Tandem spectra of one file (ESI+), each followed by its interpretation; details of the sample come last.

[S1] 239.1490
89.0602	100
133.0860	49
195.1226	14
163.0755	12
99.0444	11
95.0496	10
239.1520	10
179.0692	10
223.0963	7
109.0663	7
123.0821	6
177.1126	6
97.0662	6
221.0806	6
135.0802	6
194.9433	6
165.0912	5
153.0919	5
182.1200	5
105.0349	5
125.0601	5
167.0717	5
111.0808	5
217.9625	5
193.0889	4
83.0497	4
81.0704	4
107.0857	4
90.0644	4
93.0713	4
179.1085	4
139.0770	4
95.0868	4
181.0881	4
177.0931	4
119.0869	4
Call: Ion formula C10H23O6+; adduct and structure open. Class: Organooxygen compounds. Possibly formed in the source. Estimated probability 1.00. RT 1.3 min.
Annotated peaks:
  81.0704: C6H9+ loss of C4H14O6
  83.0497: C5H7O+ loss of C5H16O5
  89.0602: C4H9O2+ loss of C6H14O4
  95.0496: C6H7O+ loss of C4H16O5
  99.0444: C5H7O2+ loss of C5H16O4
  107.0857: C8H11+ loss of C2H12O6
  111.0808: C7H11O+ loss of C3H12O5
  125.0601: C7H9O2+ loss of C3H14O4
  133.0860: C6H13O3+ loss of C4H10O3
  153.0919: C9H13O2+ loss of CH10O4
  177.1126: C8H17O4+ loss of C2H6O2
  195.1226: C8H19O5+ loss of C2H4O

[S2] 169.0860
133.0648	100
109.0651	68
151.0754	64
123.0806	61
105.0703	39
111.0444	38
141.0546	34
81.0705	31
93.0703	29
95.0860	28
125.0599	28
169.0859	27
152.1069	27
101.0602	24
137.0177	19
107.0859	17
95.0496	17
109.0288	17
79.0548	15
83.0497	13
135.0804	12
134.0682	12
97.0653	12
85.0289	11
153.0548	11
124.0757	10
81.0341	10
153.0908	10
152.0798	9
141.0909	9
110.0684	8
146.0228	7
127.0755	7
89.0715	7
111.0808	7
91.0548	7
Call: Ion formula C9H13O3+; adduct and structure open. Estimated probability 1.00. RT 1.3 min.
Annotated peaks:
  79.0548: C6H7+ loss of C3H6O3
  81.0341: C5H5O+ loss of C4H8O2
  81.0705: C6H9+ loss of C3H4O3
  83.0497: C5H7O+ loss of C4H6O2
  85.0289: C4H5O2+ loss of C5H8O
  91.0548: C7H7+ loss of C2H6O3
  93.0703: C7H9+ loss of C2H4O3
  95.0496: C6H7O+ loss of C3H6O2
  95.0860: C7H11+ loss of C2H2O3
  97.0653: C6H9O+ loss of C3H4O2
  101.0602: C5H9O2+ loss of C4H4O
  105.0703: C8H9+ loss of CH2O2 + H2O
  107.0859: C8H11+ loss of CH2O3
  109.0288: C6H5O2+ loss of C3H8O
  109.0651: C7H9O+ loss of C2H4O2
  111.0444: C6H7O2+ loss of C3H6O
  111.0808: C7H11O+ loss of C2H2O2
  125.0599: C7H9O2+ loss of C2H4O
  127.0755: C7H11O2+ loss of C2H2O
  133.0648: C9H9O+ loss of 2 H2O
  141.0546: C7H9O3+ loss of C2H4
  141.0909: C8H13O2+ loss of CO
  151.0754: C9H11O2+ loss of H2O
  153.0548: C8H9O3+ loss of CH4
  169.0859: precursor

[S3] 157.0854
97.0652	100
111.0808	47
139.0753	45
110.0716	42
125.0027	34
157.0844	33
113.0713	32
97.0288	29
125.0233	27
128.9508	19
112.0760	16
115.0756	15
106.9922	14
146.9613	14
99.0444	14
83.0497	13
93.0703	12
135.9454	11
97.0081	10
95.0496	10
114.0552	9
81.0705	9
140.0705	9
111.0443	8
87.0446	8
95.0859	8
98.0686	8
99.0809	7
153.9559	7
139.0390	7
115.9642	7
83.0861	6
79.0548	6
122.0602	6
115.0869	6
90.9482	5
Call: C8H13O3+; most likely C8H12O3 as [M+H]+. No structure assigned. Estimated probability 0.93. RT 0.5 min.
Annotated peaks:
  79.0548: C6H7+ loss of C2H6O3
  81.0705: C6H9+ loss of C2H4O3
  83.0497: C5H7O+ loss of C3H6O2
  83.0861: C6H11+ loss of C2H2O3
  87.0446: C4H7O2+ loss of C4H6O
  93.0703: C7H9+ loss of CH2O2 + H2O
  95.0496: C6H7O+ loss of C2H6O2
  95.0859: C7H11+ loss of CH2O3
  97.0288: C5H5O2+ loss of C3H8O
  97.0652: C6H9O+ loss of C2H4O2
  99.0444: C5H7O2+ loss of C3H6O
  99.0809: C6H11O+ loss of C2H2O2
  111.0443: C6H7O2+ loss of C2H6O
  111.0808: C7H11O+ loss of CH2O2
  115.0756: C6H11O2+ loss of C2H2O
  139.0753: C8H11O2+ loss of H2O
  157.0844: precursor

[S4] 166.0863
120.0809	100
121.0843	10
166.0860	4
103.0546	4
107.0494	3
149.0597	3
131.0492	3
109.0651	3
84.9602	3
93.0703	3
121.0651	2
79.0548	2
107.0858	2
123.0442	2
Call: [M+H]+, C9H11NO2, NC(Cc1ccccc1)C(=O)O, Phenylalanine [level 2]. Class: Organic acids and derivatives > Carboxylic acids and derivatives. RT 0.8 min.
Annotated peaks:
  79.0548: C6H7+ loss of C3H5NO2
  93.0703: C7H9+ loss of C2H3NO2
  103.0546: C8H7+ loss of CH5NO2
  107.0494: C7H7O+ loss of C2H5NO
  120.0809: C8H10N+ loss of CH2O2
  131.0492: C9H7O+ loss of H2O + NH3
  149.0597: C9H9O2+ loss of NH3
  166.0860: precursor

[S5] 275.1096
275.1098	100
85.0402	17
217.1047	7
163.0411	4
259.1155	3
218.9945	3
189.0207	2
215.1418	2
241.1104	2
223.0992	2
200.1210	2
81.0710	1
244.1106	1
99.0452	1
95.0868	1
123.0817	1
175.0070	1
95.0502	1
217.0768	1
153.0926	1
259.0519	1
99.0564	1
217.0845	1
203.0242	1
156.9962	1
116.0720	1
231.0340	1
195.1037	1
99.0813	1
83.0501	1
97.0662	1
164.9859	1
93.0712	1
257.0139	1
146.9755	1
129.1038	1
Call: Unknown. RT 1.1 min.

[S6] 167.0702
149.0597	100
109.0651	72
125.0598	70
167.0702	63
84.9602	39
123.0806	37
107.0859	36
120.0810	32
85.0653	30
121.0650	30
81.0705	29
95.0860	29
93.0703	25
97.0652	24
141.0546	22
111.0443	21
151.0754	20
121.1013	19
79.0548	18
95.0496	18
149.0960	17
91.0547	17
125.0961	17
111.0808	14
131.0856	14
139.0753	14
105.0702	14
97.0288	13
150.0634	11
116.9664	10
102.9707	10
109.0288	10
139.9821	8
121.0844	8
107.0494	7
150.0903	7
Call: Level 4: C9H11O3+. RT 1.1 min.
Annotated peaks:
  79.0548: C6H7+ loss of C3H4O3
  81.0705: C6H9+ loss of C3H2O3
  85.0653: C5H9O+ loss of C4H2O2
  91.0547: C7H7+ loss of C2H4O3
  93.0703: C7H9+ loss of C2H2O3
  95.0496: C6H7O+ loss of C3H4O2
  95.0860: C7H11+ loss of C2O3
  97.0288: C5H5O2+ loss of C4H6O
  97.0652: C6H9O+ loss of C3H2O2
  105.0702: C8H9+ loss of CH2O3
  107.0494: C7H7O+ loss of C2H4O2
  109.0288: C6H5O2+ loss of C3H6O
  109.0651: C7H9O+ loss of C2H2O2
  111.0443: C6H7O2+ loss of C3H4O
  111.0808: C7H11O+ loss of C2O2
  121.0650: C8H9O+ loss of CH2O2
  125.0598: C7H9O2+ loss of C2H2O
  139.0753: C8H11O2+ loss of CO
  141.0546: C7H9O3+ loss of C2H2
  149.0597: C9H9O2+ loss of H2O
  167.0702: precursor

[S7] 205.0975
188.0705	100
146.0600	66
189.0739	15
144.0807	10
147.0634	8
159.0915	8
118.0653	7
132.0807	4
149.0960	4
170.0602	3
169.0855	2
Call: Neutral formula C11H12N2O2 ([M+H]+); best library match Tryptophan, SMILES NC(Cc1c[nH]c2ccccc12)C(=O)O. The spectrum does not separate it from O=C(O)CNCc1c[nH]c2ccccc12. RT 1.3 min.
Annotated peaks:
  118.0653: C8H8N+ loss of C3H5NO2
  132.0807: C9H10N+ loss of C2H3NO2
  144.0807: C10H10N+ loss of CH3NO2
  146.0600: C9H8NO+ loss of C2H5NO
  159.0915: C10H11N2+ loss of CH2O2
  170.0602: C11H8NO+ loss of H2O + NH3
  188.0705: C11H10NO2+ loss of NH3

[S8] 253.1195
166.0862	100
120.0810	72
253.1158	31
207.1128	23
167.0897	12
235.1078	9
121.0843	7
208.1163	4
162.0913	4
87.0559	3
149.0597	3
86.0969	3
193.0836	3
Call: [M+H]+ of C12H16N2O4: Ser-phe, NC(CO)C(=O)NC(Cc1ccccc1)C(=O)O, or an isomer much like it. Class: Carboxylic acids and derivatives. Estimated probability 0.90. RT 0.9 min.
Annotated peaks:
  120.0810: C8H10N+ loss of C4H7NO4
  162.0913: C10H12NO+ loss of C2H5NO3
  166.0862: C9H12NO2+ loss of C3H5NO2
  207.1128: C11H15N2O2+ loss of CH2O2
  235.1078: C12H15N2O3+ loss of H2O
  253.1158: precursor
Candidates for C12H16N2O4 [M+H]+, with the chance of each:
  Ser-phe, NC(CO)C(=O)NC(Cc1ccccc1)C(=O)O (90%)
  something else (10%)

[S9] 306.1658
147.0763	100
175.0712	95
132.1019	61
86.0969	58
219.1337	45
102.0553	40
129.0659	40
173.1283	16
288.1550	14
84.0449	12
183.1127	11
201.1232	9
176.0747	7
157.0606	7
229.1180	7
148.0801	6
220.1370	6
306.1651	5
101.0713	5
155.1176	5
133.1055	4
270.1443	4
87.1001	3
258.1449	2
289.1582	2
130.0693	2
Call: C12H24N3O6+; most likely C12H23N3O6 as [M+H]+. No structure assigned. Class: Polypeptides. Estimated probability 0.99. RT 0.7 min.
Annotated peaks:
  84.0449: C4H6NO+
  86.0969: C5H12N+
  101.0713: C4H9N2O+
  102.0553: C4H8NO2+
  129.0659: C5H9N2O2+ loss of C7H15NO4
  132.1019: C6H14NO2+ loss of C6H10N2O4
  147.0763: C5H11N2O3+ loss of C7H13NO3
  155.1176: C8H15N2O+ loss of C4H9NO5
  157.0606: C6H9N2O3+ loss of C6H15NO3
  173.1283: C8H17N2O2+ loss of C4H7NO4
  175.0712: C6H11N2O4+ loss of C6H13NO2
  183.1127: C9H15N2O2+ loss of C3H9NO4
  201.1232: C9H17N2O3+ loss of C3H7NO3
  219.1337: C9H19N2O4+ loss of C3H5NO2
  229.1180: C10H17N2O4+ loss of C2H7NO2
  270.1443: C12H20N3O4+ loss of 2 H2O
  288.1550: C12H22N3O5+ loss of H2O
  306.1651: precursor
Candidates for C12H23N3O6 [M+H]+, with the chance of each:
  Ser-Ser-Leu, CC(C)CC(NC(=O)C(CO)NC(=O)C(N)CO)C(=O)O (49%)
  Ser-Ser-Ile, CCC(C)C(NC(=O)C(CO)NC(=O)C(N)CO)C(=O)O (10%)
  something else (41%)

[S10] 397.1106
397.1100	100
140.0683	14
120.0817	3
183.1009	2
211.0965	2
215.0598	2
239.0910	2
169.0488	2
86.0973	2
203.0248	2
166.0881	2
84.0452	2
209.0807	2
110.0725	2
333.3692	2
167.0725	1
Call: Unassigned. RT 0.9 min.

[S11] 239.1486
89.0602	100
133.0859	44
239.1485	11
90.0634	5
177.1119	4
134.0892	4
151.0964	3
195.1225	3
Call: Ion formula C10H23O6+; adduct and structure open. Possibly formed in the source. Estimated probability 1.00. RT 1.0 min.
Annotated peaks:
  89.0602: C4H9O2+ loss of C6H14O4
  133.0859: C6H13O3+ loss of C4H10O3
  177.1119: C8H17O4+ loss of C2H6O2
  239.1485: precursor

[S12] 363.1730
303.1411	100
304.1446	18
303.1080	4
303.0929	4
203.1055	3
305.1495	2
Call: Unknown. RT 1.3 min.

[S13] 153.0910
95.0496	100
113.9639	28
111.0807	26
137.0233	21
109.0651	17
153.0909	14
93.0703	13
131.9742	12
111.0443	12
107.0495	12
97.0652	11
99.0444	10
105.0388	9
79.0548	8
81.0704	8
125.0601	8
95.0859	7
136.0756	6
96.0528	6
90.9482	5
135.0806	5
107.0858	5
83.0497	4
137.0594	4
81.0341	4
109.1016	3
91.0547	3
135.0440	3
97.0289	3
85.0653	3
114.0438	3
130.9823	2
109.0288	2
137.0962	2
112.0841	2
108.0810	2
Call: Ion formula C9H13O2+; adduct and structure open. Estimated probability 1.00. RT 0.7 min.
Annotated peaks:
  79.0548: C6H7+ loss of C3H6O2
  81.0704: C6H9+ loss of C3H4O2
  83.0497: C5H7O+ loss of C4H6O
  93.0703: C7H9+ loss of C2H4O2
  95.0496: C6H7O+ loss of C3H6O
  95.0859: C7H11+ loss of C2H2O2
  97.0652: C6H9O+ loss of C3H4O
  99.0444: C5H7O2+ loss of C4H6
  107.0495: C7H7O+ loss of C2H6O
  107.0858: C8H11+ loss of CH2O2
  109.0651: C7H9O+ loss of C2H4O
  111.0443: C6H7O2+ loss of C3H6
  111.0807: C7H11O+ loss of C2H2O
  125.0601: C7H9O2+ loss of C2H4
  153.0909: precursor

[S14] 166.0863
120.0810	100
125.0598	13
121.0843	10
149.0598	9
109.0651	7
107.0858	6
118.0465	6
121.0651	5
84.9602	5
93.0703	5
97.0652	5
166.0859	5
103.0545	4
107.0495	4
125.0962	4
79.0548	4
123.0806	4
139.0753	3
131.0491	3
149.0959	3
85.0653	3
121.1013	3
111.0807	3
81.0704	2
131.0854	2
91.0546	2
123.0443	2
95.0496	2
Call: Ion formula C9H12NO2+; adduct and structure open. Estimated probability 1.00. RT 1.0 min.
Annotated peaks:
  93.0703: C7H9+ loss of C2H3NO2
  97.0652: C6H9O+ loss of C3H3NO
  107.0858: C8H11+ loss of CHNO2
  109.0651: C7H9O+ loss of C2H3NO
  120.0810: C8H10N+ loss of CH2O2
  121.0651: C8H9O+ loss of CH3NO
  125.0598: C7H9O2+ loss of C2H3N
  149.0598: C9H9O2+ loss of NH3
  166.0859: precursor

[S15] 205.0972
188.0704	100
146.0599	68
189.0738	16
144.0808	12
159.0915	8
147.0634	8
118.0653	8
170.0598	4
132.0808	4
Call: Level 2: Tryptophan | C11H12N2O2 | [M+H]+ | NC(Cc1c[nH]c2ccccc12)C(=O)O Ambiguous: O=C(O)CNCc1c[nH]c2ccccc12 fits too. RT 1.2 min.
Annotated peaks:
  118.0653: C8H8N+ loss of C3H5NO2
  132.0808: C9H10N+ loss of C2H3NO2
  144.0808: C10H10N+ loss of CH3NO2
  146.0599: C9H8NO+ loss of C2H5NO
  159.0915: C10H11N2+ loss of CH2O2
  170.0598: C11H8NO+ loss of H2O + NH3
  188.0704: C11H10NO2+ loss of NH3

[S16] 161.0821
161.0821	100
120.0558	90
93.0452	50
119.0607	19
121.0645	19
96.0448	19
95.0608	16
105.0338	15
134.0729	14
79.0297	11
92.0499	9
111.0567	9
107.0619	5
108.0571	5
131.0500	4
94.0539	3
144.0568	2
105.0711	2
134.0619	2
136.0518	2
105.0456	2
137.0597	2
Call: Ion formula C8H9N4+; adduct and structure open. Estimated probability 0.97. RT 0.5 min.
Annotated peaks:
  79.0297: C4H3N2+ loss of C4H6N2
  92.0499: C6H6N+ loss of C2H3N3
  93.0452: C5H5N2+ loss of C3H4N2
  95.0608: C5H7N2+ loss of C3H2N2
  119.0607: C7H7N2+ loss of CH2N2
  120.0558: C6H6N3+ loss of C2H3N
  121.0645: C6H7N3+•
  161.0821: precursor

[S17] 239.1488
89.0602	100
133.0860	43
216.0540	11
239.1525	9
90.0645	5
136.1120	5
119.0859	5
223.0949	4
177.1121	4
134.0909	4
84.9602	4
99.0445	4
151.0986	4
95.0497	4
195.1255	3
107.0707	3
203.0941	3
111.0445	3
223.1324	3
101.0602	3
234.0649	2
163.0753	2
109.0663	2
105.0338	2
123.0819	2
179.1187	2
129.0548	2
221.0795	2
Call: Ion formula C10H23O6+; adduct and structure open. Class: Organooxygen compounds. Possibly formed in the source. Estimated probability 0.99. RT 1.1 min.
Annotated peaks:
  89.0602: C4H9O2+ loss of C6H14O4
  119.0859: C9H11+ loss of CH12O6
  133.0860: C6H13O3+ loss of C4H10O3
  177.1121: C8H17O4+ loss of C2H6O2

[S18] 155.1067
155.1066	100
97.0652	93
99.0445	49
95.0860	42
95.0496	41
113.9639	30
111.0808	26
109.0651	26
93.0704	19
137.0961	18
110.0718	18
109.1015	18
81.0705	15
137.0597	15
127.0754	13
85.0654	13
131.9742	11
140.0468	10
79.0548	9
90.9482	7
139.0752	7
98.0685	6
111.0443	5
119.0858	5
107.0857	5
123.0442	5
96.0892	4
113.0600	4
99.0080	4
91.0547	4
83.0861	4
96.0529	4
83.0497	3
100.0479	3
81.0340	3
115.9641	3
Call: Ion formula C9H15O2+; adduct and structure open. Estimated probability 1.00. RT 1.4 min.
Annotated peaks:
  79.0548: C6H7+ loss of C3H8O2
  81.0705: C6H9+ loss of C3H6O2
  83.0861: C6H11+ loss of C3H4O2
  85.0654: C5H9O+ loss of C4H6O
  91.0547: C7H7+ loss of C2H8O2
  93.0704: C7H9+ loss of C2H6O2
  95.0496: C6H7O+ loss of C3H8O
  95.0860: C7H11+ loss of C2H4O2
  97.0652: C6H9O+ loss of C3H6O
  99.0445: C5H7O2+ loss of C4H8
  107.0857: C8H11+ loss of CH4O2
  109.0651: C7H9O+ loss of C2H6O
  109.1015: C8H13+ loss of CH2O2
  111.0443: C6H7O2+ loss of C3H8
  111.0808: C7H11O+ loss of C2H4O
  113.0600: C6H9O2+ loss of C3H6
  119.0858: C9H11+ loss of 2 H2O
  127.0754: C7H11O2+ loss of C2H4
  137.0961: C9H13O+ loss of H2O
  139.0752: C8H11O2+ loss of CH4
  155.1066: precursor

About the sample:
Source: Homo sapiens
Acquired on: Q Exactive
Run details: material: skin swab
Project: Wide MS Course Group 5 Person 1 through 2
